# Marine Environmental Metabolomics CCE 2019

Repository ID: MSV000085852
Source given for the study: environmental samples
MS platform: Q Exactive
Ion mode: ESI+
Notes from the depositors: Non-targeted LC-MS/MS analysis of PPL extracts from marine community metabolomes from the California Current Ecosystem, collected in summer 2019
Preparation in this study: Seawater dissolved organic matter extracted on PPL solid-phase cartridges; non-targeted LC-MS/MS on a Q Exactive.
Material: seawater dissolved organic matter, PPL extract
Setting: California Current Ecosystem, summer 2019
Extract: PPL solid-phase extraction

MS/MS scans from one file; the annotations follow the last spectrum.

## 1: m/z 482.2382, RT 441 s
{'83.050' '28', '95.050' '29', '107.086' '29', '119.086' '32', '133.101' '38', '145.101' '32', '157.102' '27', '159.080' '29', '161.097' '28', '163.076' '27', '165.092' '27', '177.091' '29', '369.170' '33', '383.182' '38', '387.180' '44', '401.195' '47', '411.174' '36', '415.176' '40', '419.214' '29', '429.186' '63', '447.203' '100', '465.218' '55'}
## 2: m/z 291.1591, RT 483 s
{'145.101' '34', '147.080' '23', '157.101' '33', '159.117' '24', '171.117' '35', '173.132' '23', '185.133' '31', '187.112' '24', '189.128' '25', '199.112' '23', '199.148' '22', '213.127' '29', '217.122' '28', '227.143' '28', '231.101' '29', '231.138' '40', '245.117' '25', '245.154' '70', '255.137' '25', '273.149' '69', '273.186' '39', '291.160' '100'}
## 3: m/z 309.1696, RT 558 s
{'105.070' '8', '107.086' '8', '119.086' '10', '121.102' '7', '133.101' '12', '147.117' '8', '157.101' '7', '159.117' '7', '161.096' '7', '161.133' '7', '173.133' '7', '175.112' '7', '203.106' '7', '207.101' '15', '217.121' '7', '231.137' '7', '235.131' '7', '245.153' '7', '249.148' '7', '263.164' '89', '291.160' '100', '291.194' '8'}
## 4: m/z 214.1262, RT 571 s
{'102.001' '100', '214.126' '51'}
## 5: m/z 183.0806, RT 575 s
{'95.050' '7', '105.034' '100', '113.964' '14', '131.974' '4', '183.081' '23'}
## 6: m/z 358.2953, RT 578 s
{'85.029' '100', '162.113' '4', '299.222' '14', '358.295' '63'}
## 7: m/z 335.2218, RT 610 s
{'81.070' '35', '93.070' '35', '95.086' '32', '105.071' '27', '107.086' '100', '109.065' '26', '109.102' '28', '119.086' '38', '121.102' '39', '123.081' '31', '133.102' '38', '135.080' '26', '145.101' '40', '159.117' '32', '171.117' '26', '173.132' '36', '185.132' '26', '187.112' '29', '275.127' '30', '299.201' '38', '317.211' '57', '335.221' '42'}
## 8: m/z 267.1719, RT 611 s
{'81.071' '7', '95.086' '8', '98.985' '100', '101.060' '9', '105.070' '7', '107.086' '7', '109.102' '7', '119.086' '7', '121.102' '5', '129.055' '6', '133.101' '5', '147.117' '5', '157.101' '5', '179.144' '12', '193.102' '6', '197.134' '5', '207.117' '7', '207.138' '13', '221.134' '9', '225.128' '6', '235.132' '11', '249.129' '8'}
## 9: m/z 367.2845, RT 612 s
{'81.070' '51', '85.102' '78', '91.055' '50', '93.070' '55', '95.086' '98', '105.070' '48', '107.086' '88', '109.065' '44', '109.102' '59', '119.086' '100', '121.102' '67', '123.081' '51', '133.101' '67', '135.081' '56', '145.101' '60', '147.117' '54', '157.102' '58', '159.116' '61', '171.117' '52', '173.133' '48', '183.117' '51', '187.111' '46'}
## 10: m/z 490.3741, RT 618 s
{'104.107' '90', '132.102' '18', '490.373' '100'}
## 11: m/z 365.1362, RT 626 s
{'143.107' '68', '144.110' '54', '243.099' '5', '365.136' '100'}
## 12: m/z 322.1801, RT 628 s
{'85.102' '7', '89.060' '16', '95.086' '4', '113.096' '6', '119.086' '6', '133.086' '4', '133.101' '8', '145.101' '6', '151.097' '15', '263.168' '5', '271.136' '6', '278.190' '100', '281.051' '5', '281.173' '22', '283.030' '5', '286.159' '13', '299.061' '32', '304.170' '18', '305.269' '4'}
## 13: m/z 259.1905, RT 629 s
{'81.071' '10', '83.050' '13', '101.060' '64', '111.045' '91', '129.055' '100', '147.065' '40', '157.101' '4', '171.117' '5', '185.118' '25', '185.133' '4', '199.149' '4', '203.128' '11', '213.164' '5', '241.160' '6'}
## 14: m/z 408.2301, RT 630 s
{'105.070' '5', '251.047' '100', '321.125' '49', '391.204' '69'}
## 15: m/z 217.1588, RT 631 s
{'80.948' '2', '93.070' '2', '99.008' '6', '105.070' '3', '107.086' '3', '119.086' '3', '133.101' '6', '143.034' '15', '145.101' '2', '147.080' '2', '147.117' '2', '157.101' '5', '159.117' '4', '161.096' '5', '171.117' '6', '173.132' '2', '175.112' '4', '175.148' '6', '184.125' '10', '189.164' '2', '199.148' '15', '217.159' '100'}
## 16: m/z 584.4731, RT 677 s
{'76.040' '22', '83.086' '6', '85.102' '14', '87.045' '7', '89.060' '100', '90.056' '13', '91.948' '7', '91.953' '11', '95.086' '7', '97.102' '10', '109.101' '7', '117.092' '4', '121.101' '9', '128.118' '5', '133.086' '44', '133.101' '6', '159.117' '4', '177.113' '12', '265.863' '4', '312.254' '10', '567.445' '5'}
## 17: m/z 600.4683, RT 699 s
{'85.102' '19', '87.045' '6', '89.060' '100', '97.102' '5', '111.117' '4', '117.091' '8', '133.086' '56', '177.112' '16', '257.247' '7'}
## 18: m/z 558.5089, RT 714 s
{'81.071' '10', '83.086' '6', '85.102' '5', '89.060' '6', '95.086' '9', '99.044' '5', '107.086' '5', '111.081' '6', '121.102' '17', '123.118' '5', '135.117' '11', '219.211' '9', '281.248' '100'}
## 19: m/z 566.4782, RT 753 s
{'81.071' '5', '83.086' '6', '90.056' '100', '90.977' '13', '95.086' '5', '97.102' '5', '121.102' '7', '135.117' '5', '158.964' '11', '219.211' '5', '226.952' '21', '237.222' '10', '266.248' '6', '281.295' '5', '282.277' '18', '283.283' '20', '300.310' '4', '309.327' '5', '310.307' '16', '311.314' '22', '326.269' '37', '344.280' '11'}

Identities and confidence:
1 (482.2382): Ion C24H36NO9+, likely [M+NH4]+ of C24H32O9; structure open.
Peak formulas, by exact mass: 83.050 C5H7O+; 95.050 C6H7O+; 107.086 C8H11+; 119.086 C9H11+; 133.101 C10H13+; 159.080 C11H11O+; 161.097 C11H13O+; 163.076 C10H11O2+; 165.092 C10H13O2+; 177.091 C11H13O2+; 369.170 C22H25O5+; 387.180 C22H27O6+; 415.176 C23H27O7+; 447.203 C24H31O8+
2 (291.1591): Level 3: related to the [M+H-H2O]+ ion of artemisinin, CC1CCC2C(C)C(=O)OC3OC4(C)CCC1C32OO4, with +C2H2 (+26.0157 Da). (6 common, 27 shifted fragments) That gives C17H23O4+. The link is tentative.
Peak formulas, by exact mass: 147.080 C10H11O+; 159.117 C12H15+; 171.117 C13H15+; 173.132 C13H17+; 185.133 C14H17+; 187.112 C13H15O+; 189.128 C13H17O+; 199.112 C14H15O+; 199.148 C15H19+; 213.127 C15H17O+; 217.122 C14H17O2+; 231.138 C15H19O2+; 245.154 C16H21O2+; 273.149 C17H21O3+; 291.160 precursor
3 (309.1696): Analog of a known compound (CC(C(=O)O)=C1CCC2(C)CCC(O)C(C)C2C1=O); mass difference +42.0106, +C2H2O. (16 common, 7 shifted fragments) That gives C17H24O5 ([M+H]+). The formula is firmer than the structure.
Peak formulas, by exact mass: 105.070 C8H9+; 107.086 C8H11+; 119.086 C9H11+; 121.102 C9H13+; 133.101 C10H13+; 147.117 C11H15+; 159.117 C12H15+; 161.096 C11H13O+; 161.133 C12H17+; 175.112 C12H15O+; 249.148 C15H21O3+; 263.164 C16H23O3+; 291.160 C17H23O4+
4 (214.1262): Best structure, with high confidence: Octhilinone, CCCCCCCCn1sccc1=O (C11H19NOS, [M+H]+).
Chance of each structure for C11H19NOS [M+H]+: Octhilinone, CCCCCCCCn1sccc1=O, p=0.94; something else, p=0.06
Peak formulas, by exact mass: 102.001 C3H4NOS+; 214.126 precursor
5 (183.0806): The ion is C13H11O+. Class: Benzene and substituted derivatives.
Peak formulas, by exact mass: 95.050 C6H7O+; 105.034 C7H5O+; 183.081 precursor
6 (358.2953): [M+H]+ of CAR 13:0, C20H39NO4 (rule-based lipid annotation).
Peak formulas, by exact mass: 85.029 C4H5O2+; 162.113 C7H16NO3+; 299.222 C17H31O4+; 358.295 precursor
7 (335.2218): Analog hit: Verrucarol | CC1=CC2OC3CC(O)C(C)(C2(CO)CC1)C31CO1 | [M+H]+ | delta +68.0626 | +C5H8. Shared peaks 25, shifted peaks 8. Ion C20H31O4+, neutral C20H30O4. The scaffold is a hypothesis.
Peak formulas, by exact mass: 81.070 C6H9+; 93.070 C7H9+; 95.086 C7H11+; 105.071 C8H9+; 107.086 C8H11+; 109.065 C7H9O+; 109.102 C8H13+; 119.086 C9H11+; 121.102 C9H13+; 123.081 C8H11O+; 133.102 C10H13+; 135.080 C9H11O+; 159.117 C12H15+; 171.117 C13H15+; 173.132 C13H17+; 187.112 C13H15O+; 299.201 C20H27O2+; 317.211 C20H29O3+; 335.221 precursor
8 (267.1719): Ion C12H28O4P+, likely [M+H]+ of C12H27O4P; structure open. Class: Organic phosphoric acids and derivatives.
Chance of each structure for C12H27O4P [M+H]+: Tributyl phosphate, CCCCOP(=O)(OCCCC)OCCCC, p=0.30; Triisobutyl phosphate, CC(C)COP(=O)(OCC(C)C)OCC(C)C, p=0.04; tritert-butyl phosphate, CC(C)(C)OP(=O)(OC(C)(C)C)OC(C)(C)C, p=0.03; something else, p=0.63
Peak formulas, by exact mass: 81.071 C6H9+; 95.086 C7H11+; 98.985 H4O4P+; 105.070 C8H9+; 107.086 C8H11+; 109.102 C8H13+; 119.086 C9H11+; 121.102 C9H13+; 133.101 C10H13+; 147.117 C11H15+; 179.144 C12H19O+
9 (367.2845): The ion is C22H39O4+.
Peak formulas, by exact mass: 81.070 C6H9+; 85.102 C6H13+; 91.055 C7H7+; 93.070 C7H9+; 95.086 C7H11+; 105.070 C8H9+; 107.086 C8H11+; 109.065 C7H9O+; 109.102 C8H13+; 119.086 C9H11+; 121.102 C9H13+; 123.081 C8H11O+; 133.101 C10H13+; 135.081 C9H11O+; 147.117 C11H15+; 159.116 C12H15+; 171.117 C13H15+; 173.133 C13H17+; 183.117 C14H15+; 187.111 C13H15O+
10 (490.3741): The ion is C26H52NO7+.
Peak formulas, by exact mass: 104.107 C5H14NO+; 132.102 C6H14NO2+; 490.373 precursor
11 (365.1362): Ion C20H22NaO5+, likely [M+Na]+ of C20H22O5; structure open.
Peak formulas, by exact mass: 143.107 C8H15O2+; 243.099 C13H16NaO3+; 365.136 precursor
12 (322.1801): Ion C21H24NO2+, likely [M+H]+ of C21H23NO2; structure open.
Peak formulas, by exact mass: 85.102 C6H13+; 95.086 C7H11+; 113.096 C7H13O+; 119.086 C9H11+; 133.101 C10H13+; 278.190 C20H24N+; 286.159 C21H20N+; 304.170 C21H22NO+
13 (259.1905): Ion C14H27O4+, likely [M+H]+ of C14H26O4; structure open.
Peak formulas, by exact mass: 81.071 C6H9+; 83.050 C5H7O+; 101.060 C5H9O2+; 111.045 C6H7O2+; 129.055 C6H9O3+; 147.065 C6H11O4+; 171.117 C13H15+; 185.118 C10H17O3+; 203.128 C10H19O4+
14 (408.2301): Ion C22H35NO4P+, likely [M+NH4]+ of C22H31O4P; structure open.
Peak formulas, by exact mass: 105.070 C8H9+; 251.047 C12H12O4P+; 321.125 C17H22O4P+; 391.204 C22H32O4P+
15 (217.1588): The ion is C15H21O+.
Peak formulas, by exact mass: 93.070 C7H9+; 105.070 C8H9+; 107.086 C8H11+; 119.086 C9H11+; 133.101 C10H13+; 147.080 C10H11O+; 147.117 C11H15+; 159.117 C12H15+; 161.096 C11H13O+; 171.117 C13H15+; 173.132 C13H17+; 175.112 C12H15O+; 175.148 C13H19+; 184.125 C14H16+•; 189.164 C14H21+; 199.148 C15H19+; 217.159 precursor
16 (584.4731): The ion is C30H66NO9+. Class: Organooxygen compounds.
Peak formulas, by exact mass: 83.086 C6H11+; 85.102 C6H13+; 87.045 C4H7O2+; 89.060 C4H9O2+; 95.086 C7H11+; 97.102 C7H13+; 109.101 C8H13+; 117.092 C6H13O2+; 121.101 C9H13+; 133.086 C6H13O3+; 133.101 C10H13+; 159.117 C12H15+; 177.113 C8H17O4+; 312.254 C18H34NO3+
17 (600.4683): The ion is C30H66NO10+. Class: Organooxygen compounds.
Peak formulas, by exact mass: 85.102 C6H13+; 87.045 C4H7O2+; 89.060 C4H9O2+; 97.102 C7H13+; 111.117 C8H15+; 117.091 C6H13O2+; 133.086 C6H13O3+; 177.112 C8H17O4+
18 (558.5089): Ion C33H68NO5+, likely [M+NH4]+ of C33H64O5; structure open.
Peak formulas, by exact mass: 81.071 C6H9+; 83.086 C6H11+; 85.102 C6H13+; 95.086 C7H11+; 99.044 C5H7O2+; 107.086 C8H11+; 111.081 C7H11O+; 121.102 C9H13+; 123.118 C9H15+; 135.117 C10H15+; 219.211 C16H27+; 281.248 C18H33O2+
19 (566.4782): Ion C34H64NO5+, likely [M+H]+ of C34H63NO5; structure open. Class: Carboxylic acids and derivatives.
Chance of each structure for C34H63NO5 [M+H]+: COC(=O)CNC(=O)CC(CCCCCCCCCCC(C)C)OC(=O)CCC=CCCCCCCCC(C)C (in silico), p=0.14; something else, p=0.86
Peak formulas, by exact mass: 81.071 C6H9+; 83.086 C6H11+; 90.056 C3H8NO2+; 95.086 C7H11+; 97.102 C7H13+; 121.102 C9H13+; 135.117 C10H15+; 219.211 C16H27+; 237.222 C16H29O+; 266.248 C17H32NO+; 326.269 C19H36NO3+; 344.280 C19H38NO4+
